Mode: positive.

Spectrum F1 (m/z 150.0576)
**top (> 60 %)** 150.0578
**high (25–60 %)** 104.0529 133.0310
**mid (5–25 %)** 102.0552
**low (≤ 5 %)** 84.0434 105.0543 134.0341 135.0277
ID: Ion formula C5H12NO2S+; adduct and structure open. Likely class: Carboxylic acids and derivatives. (p = 1.00). It comes off at 0.3 min.
Annotated peaks: 102.0552 C4H8NO2+ (loss of CH4S) | 104.0529 C4H10NS+ (loss of CH2O2) | 133.0310 C5H9O2S+ (loss of NH3) | 150.0578 C5H12NO2S+ precursor

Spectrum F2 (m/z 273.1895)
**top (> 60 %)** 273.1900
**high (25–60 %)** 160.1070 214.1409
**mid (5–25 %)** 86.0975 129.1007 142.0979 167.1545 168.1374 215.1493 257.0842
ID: Likely formula C12H24N4O3 ([M+H]+, ion C12H25N4O3+). Likely class: Carboxylic acids and derivatives. (p = 0.94). It comes off at 2.4 min.
Chance of each structure for C12H24N4O3 [M+H]+: CCC(C)C(NC(=O)CCCCNC(=N)N)C(=O)O (in silico): 0.13 | CC(C)CC(NC(=O)CCCCNC(=N)N)C(=O)O (in silico): 0.08 | none of these: 0.79
Annotated peaks: 129.1007 C6H13N2O+ | 142.0979 C6H12N3O+ | 160.1070 C6H14N3O2+ | 167.1545 C10H19N2+ | 168.1374 C10H18NO+ | 215.1493 C9H19N4O2+ (loss of C3H6O) | 273.1900 C12H25N4O3+ precursor

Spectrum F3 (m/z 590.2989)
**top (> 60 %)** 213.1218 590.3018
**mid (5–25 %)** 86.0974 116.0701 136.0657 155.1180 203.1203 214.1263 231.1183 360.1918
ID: Likely formula C29H43N5O6S ([M+H]+, ion C29H44N5O6S+). Likely class: Polypeptides. (p = 0.93). It comes off at 3.7 min.
Chance of each structure for C29H43N5O6S [M+H]+: CSCCC(NC(=O)C(N)C(C)C)C(=O)NC(Cc1ccccc1)C(=O)N1CCCC1C(=O)N1CCCC1C(=O)O (in silico): 0.20 | none of these: 0.80
Annotated peaks: 116.0701 C5H10NO2+ | 155.1180 C8H15N2O+ | 203.1203 C9H19N2OS+ | 213.1218 C10H17N2O3+ | 231.1183 C15H19S+ | 590.3018 C29H44N5O6S+ precursor

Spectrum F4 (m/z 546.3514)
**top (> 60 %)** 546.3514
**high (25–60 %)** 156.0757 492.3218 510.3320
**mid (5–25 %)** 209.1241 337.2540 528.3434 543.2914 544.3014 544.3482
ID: Ion formula C30H48N3O6+; adduct and structure open. Likely class: Steroids and steroid derivatives. (p = 0.96). It comes off at 4.5 min.
Annotated peaks: 156.0757 C6H10N3O2+ | 492.3218 C30H42N3O3+ (loss of 3 H2O) | 510.3320 C30H44N3O4+ (loss of 2 H2O) | 528.3434 C30H46N3O5+ (loss of H2O) | 546.3514 C30H48N3O6+ precursor

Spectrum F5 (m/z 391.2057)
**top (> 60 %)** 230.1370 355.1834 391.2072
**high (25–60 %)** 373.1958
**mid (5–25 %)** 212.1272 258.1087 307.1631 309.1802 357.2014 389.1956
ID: Likely formula C17H30N2O8 ([M+H]+, ion C17H31N2O8+). Likely class: Carboxylic acids and derivatives. (p = 0.94). It comes off at 2.0 min.
Annotated peaks: 212.1272 C11H18NO3+ | 230.1370 C11H20NO4+ | 258.1087 C12H18O6+• | 307.1631 C16H23N2O4+ (loss of CH8O4) | 309.1802 C16H25N2O4+ (loss of CH6O4) | 355.1834 C17H27N2O6+ (loss of 2 H2O) | 373.1958 C17H29N2O7+ (loss of H2O) | 391.2072 C17H31N2O8+ precursor

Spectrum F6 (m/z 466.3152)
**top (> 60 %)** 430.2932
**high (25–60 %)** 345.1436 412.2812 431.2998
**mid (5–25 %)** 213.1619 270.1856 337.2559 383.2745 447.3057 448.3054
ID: Ion formula C26H44NO6+; adduct and structure open. (p = 0.99). It comes off at 4.5 min.
Chance of each structure for C26H43NO6 [M+H]+: CC(CCC(=O)NCC(=O)O)C1CCC2C3(O)CCC4CC(O)CCC4(C)C3CC(O)C12C: 0.06 | CC(CCC(=O)NCC(=O)O)C1CCC2C3CC(O)C4CC(O)CCC4(C)C3CC(O)C12C: 0.05 | none of these: 0.89
Annotated peaks: 213.1619 C16H21+ | 337.2559 C17H37O6+ | 412.2812 C26H38NO3+ (loss of 3 H2O) | 430.2932 C26H40NO4+ (loss of 2 H2O) | 431.2998 C26H41NO4+• | 448.3054 C26H42NO5+ (loss of H2O)

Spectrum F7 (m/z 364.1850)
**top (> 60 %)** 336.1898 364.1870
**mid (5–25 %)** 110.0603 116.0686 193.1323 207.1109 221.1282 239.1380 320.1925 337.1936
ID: Ion formula C18H26N3O5+; adduct and structure open. (p = 0.92). It comes off at 3.6 min.
Annotated peaks: 110.0603 C6H8NO+ | 193.1323 C11H17N2O+ | 207.1109 C11H15N2O2+ | 221.1282 C12H17N2O2+ | 239.1380 C12H19N2O3+ | 336.1898 C17H26N3O4+ (loss of CO) | 364.1870 C18H26N3O5+ precursor

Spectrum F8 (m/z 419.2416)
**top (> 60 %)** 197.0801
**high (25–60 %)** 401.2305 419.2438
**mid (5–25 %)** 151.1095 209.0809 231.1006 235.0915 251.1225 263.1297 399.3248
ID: Ion formula C24H35O6+; adduct and structure open. Likely class: Prenol lipids. (p = 1.00). It comes off at 8.1 min.
Annotated peaks: 197.0801 C10H13O4+ | 209.0809 C11H13O4+ | 231.1006 C14H15O3+ | 401.2305 C24H33O5+ (loss of H2O) | 419.2438 C24H35O6+ precursor

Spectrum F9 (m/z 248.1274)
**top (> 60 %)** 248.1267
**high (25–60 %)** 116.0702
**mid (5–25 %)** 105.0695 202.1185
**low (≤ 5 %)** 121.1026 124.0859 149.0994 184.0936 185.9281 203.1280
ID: Likely formula C14H17NO3 ([M+H]+, ion C14H18NO3+). Likely class: Carboxylic acids and derivatives. (p = 0.98). It comes off at 4.0 min.
Chance of each structure for C14H17NO3 [M+H]+: 1-(3-phenylpropanoyl)pyrrolidine-2-carboxylic acid, O=C(O)C1CCCN1C(=O)CCc1ccccc1: 0.14 | none of these: 0.86
Annotated peaks: 105.0695 C8H9+ | 116.0702 C5H10NO2+ | 248.1267 C14H18NO3+ precursor

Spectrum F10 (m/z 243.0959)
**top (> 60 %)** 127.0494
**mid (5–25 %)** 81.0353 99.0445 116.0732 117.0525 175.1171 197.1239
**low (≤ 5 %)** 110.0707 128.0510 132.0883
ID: Likely formula C10H14N2O5 ([M+H]+, ion C10H15N2O5+). (p = 0.91). It comes off at 1.6 min.
Chance of each structure for C10H14N2O5 [M+H]+: Thymidine, Cc1cn(C2CC(O)C(CO)O2)c(=O)[nH]c1=O: 0.12 | Cc1cn(C2OCC(O)C2CO)c(=O)nc1O: 0.05 | Cc1cn(C2OCC(CO)C2O)c(=O)[nH]c1=O: 0.03 | Cc1cn(C2CC(O)C(O)CO2)c(=O)[nH]c1=O: 0.03 | none of these: 0.77
Annotated peaks: 99.0445 C5H7O2+ | 127.0494 C5H7N2O2+

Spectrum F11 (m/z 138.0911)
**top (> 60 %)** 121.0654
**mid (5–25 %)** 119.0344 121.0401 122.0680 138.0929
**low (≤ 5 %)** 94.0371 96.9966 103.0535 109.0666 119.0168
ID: Ion formula C8H12NO+; adduct and structure open. (p = 0.99). It comes off at 0.5 min.
Annotated peaks: 121.0654 C8H9O+ (loss of NH3)

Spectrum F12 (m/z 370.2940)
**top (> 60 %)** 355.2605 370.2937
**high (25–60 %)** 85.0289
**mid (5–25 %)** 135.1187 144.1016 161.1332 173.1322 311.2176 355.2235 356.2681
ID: CAR 14:1, C21H39NO4, [M+H]+; acylcarnitine by its class-specific fragments. It comes off at 6.7 min.
Annotated peaks: 85.0289 C4H5O2+ | 144.1016 C7H14NO2+ | 173.1322 C13H17+ | 370.2937 C21H40NO4+ precursor

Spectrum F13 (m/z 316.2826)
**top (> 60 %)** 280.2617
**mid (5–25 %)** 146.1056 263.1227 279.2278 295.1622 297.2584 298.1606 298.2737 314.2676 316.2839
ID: Ion formula C18H38NO3+; adduct and structure open. (p = 0.93). It comes off at 6.1 min.
Annotated peaks: 280.2617 C18H34NO+ (loss of 2 H2O) | 298.2737 C18H36NO2+ (loss of H2O) | 316.2839 C18H38NO3+ precursor

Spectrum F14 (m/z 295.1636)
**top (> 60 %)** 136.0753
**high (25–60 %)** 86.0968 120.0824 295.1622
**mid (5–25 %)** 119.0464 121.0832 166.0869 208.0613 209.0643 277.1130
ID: Likely formula C15H22N2O4 ([M+H]+, ion C15H23N2O4+). (p = 0.98). It comes off at 2.1 min.
Chance of each structure for C15H22N2O4 [M+H]+: H-Tyr-Leu-OH, CC(C)CC(NC(=O)C(N)Cc1ccc(O)cc1)C(=O)O: 0.06 | H-Leu-Tyr-OH, CC(C)CC(N)C(=O)NC(Cc1ccc(O)cc1)C(=O)O: 0.04 | none of these: 0.90
Annotated peaks: 86.0968 C5H12N+ | 136.0753 C8H10NO+ | 295.1622 C15H23N2O4+ precursor

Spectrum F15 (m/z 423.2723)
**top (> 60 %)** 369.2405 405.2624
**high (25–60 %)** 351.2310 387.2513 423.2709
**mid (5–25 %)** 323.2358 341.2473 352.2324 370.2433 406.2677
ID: Ion formula C24H39O6+; adduct and structure open. Likely class: Steroids and steroid derivatives. (p = 0.99). It comes off at 4.1 min.
Annotated peaks: 323.2358 C23H31O+ | 341.2473 C23H33O2+ (loss of CH6O4) | 351.2310 C24H31O2+ (loss of H8O4) | 369.2405 C24H33O3+ (loss of 3 H2O) | 387.2513 C24H35O4+ (loss of 2 H2O) | 405.2624 C24H37O5+ (loss of H2O) | 423.2709 C24H39O6+ precursor

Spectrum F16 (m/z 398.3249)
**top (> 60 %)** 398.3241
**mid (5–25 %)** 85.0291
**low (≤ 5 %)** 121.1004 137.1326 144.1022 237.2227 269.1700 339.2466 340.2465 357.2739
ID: Ion formula C23H44NO4+; adduct and structure open. Likely class: Fatty Acyls. (p = 0.99). It comes off at 7.5 min.
Annotated peaks: 85.0291 C4H5O2+ | 121.1004 C9H13+ | 137.1326 C10H17+ | 144.1022 C7H14NO2+ | 340.2465 C19H34NO4+ (loss of C4H10) | 398.3241 C23H44NO4+ precursor

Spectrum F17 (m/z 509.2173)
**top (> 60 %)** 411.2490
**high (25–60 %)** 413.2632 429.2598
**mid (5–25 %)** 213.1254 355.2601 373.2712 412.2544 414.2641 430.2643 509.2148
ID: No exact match. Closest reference: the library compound, CC(CCC(=O)O)C1CCC2C3C(O)CC4CC(OS(=O)(=O)O)CCC4(C)C3CC(O)C12C ([M+Na]+ 511.2336), shifted by -2.0157 (-H2). Likely C24H38O8S, observed as [M+Na]+. Treat the relationship as a lead only. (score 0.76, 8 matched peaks). It comes off at 4.7 min.
Annotated peaks: 355.2601 C22H36NaO2+ | 411.2490 C24H36NaO4+ (loss of H2O4S) | 413.2632 C24H38NaO4+ (loss of O4S) | 429.2598 C24H38NaO5+ (loss of SO3) | 509.2148 C24H38NaO8S+ precursor

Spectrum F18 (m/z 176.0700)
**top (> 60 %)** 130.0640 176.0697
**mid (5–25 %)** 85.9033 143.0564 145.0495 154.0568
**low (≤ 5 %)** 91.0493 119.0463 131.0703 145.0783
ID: Likely formula C10H9NO2 ([M+H]+, ion C10H10NO2+). (p = 0.99). It comes off at 3.3 min.
Chance of each structure for C10H9NO2 [M+H]+: Indole-3-acetic acid, O=C(O)Cc1c[nH]c2ccccc12: 0.34 | none of these: 0.66
Annotated peaks: 130.0640 C9H8N+ (loss of CH2O2) | 176.0697 C10H10NO2+ precursor

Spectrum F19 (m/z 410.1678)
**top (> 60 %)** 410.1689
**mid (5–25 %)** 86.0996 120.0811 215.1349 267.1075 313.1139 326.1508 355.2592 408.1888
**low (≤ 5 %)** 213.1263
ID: Likely formula C20H25N3O5 ([M+Na]+, ion C20H25N3NaO5+). This ion alone may not settle the call. (p = 0.92). It comes off at 3.3 min.
Annotated peaks: 120.0811 C8H10N+ | 213.1263 C15H17O+ | 313.1139 C15H18N2NaO4+ (loss of C5H7NO) | 410.1689 C20H25N3NaO5+ precursor

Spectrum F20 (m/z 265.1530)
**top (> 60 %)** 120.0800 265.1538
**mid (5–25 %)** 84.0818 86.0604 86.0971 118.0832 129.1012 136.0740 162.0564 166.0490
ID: Likely formula C14H20N2O3 ([M+H]+, ion C14H21N2O3+). Likely class: Carboxylic acids and derivatives. (p = 0.94). It comes off at 2.2 min.
Annotated peaks: 86.0604 C4H8NO+ | 86.0971 C5H12N+ | 120.0800 C8H10N+ | 129.1012 C6H13N2O+ | 166.0490 C8H8NO3+ (loss of C6H13N) | 265.1538 C14H21N2O3+ precursor

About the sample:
Organism or sample type: Mus musculus
Acquired on: maXis
Sample: method: reverse phase C18, ESI positive, maXis Impact HD; extract: ethanol-water (9:1); antibiotics: none; material: feces; health: T1d, NASH driven HCC; strain: C57Bl/6; time: 6 months; treatment: high-fat diet
Study: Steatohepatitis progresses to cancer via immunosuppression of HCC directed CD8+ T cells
